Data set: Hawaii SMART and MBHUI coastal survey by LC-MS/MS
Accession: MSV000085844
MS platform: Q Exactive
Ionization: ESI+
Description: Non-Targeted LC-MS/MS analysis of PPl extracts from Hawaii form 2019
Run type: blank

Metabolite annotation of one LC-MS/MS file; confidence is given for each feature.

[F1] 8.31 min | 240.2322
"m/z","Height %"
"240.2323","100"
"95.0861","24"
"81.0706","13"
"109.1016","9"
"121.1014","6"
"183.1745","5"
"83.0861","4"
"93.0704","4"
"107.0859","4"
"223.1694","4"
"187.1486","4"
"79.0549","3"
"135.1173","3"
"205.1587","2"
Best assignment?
Composition C15H30NO+; not identified further.
Fragment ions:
- 79.0549: C6H7+
- 81.0706: C6H9+
- 83.0861: C6H11+
- 93.0704: C7H9+
- 95.0861: C7H11+
- 107.0859: C8H11+
- 109.1016: C8H13+
- 121.1014: C9H13+
- 183.1745: C12H23O+ (C3H7N lost)
- 240.2323: C15H30NO+ precursor

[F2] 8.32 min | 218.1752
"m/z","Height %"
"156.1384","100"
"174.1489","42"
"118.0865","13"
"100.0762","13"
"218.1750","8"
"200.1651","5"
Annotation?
Composition C11H24NO3+; not identified further.
Fragment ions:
- 100.0762: C5H10NO+
- 118.0865: C5H12NO2+
- 156.1384: C9H18NO+ (C2H6O2 lost)
- 174.1489: C9H20NO2+ (C2H4O lost)
- 200.1651: C11H22NO2+ (H2O lost)
- 218.1750: C11H24NO3+ precursor

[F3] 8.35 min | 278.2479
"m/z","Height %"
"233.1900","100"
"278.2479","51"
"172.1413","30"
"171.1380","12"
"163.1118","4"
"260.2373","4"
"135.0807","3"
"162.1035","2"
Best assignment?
Composition C18H32NO+; not identified further.
Fragment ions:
- 163.1118: C11H15O+
- 233.1900: C16H25O+ (C2H7N lost)
- 260.2373: C18H30N+ (H2O lost)
- 278.2479: C18H32NO+ precursor

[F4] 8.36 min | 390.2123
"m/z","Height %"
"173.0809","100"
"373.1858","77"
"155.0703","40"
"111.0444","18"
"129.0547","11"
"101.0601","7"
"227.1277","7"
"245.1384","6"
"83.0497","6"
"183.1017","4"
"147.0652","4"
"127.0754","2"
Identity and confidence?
C18H32NO8+; most likely C18H28O8 as [M+NH4]+. No structure assigned. Likely class: Carboxylic acids and derivatives.
Fragment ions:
- 83.0497: C5H7O+
- 101.0601: C5H9O2+
- 111.0444: C6H7O2+
- 129.0547: C6H9O3+
- 155.0703: C8H11O3+
- 173.0809: C8H13O4+
- 227.1277: C12H19O4+
- 245.1384: C12H21O5+
- 373.1858: C18H29O8+ (NH3 lost)
Structure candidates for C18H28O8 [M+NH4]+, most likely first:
- O=C1CCCCC(=O)OCCOC(=O)CCCCC(=O)OCCCCO1 (in silico) 11%
- not listed 89%

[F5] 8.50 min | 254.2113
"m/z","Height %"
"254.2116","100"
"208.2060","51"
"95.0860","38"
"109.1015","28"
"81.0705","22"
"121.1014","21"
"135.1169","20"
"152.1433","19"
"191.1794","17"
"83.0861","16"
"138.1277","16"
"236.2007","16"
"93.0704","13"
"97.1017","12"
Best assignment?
Composition C15H28NO2+; not identified further.
Fragment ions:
- 81.0705: C6H9+
- 83.0861: C6H11+
- 93.0704: C7H9+
- 95.0860: C7H11+
- 97.1017: C7H13+
- 109.1015: C8H13+
- 121.1014: C9H13+
- 135.1169: C10H15+
- 138.1277: C9H16N+
- 152.1433: C10H18N+
- 191.1794: C14H23+ (CH5NO2 lost)
- 208.2060: C14H26N+ (CH2O2 lost)
- 236.2007: C15H26NO+ (H2O lost)
- 254.2116: C15H28NO2+ precursor
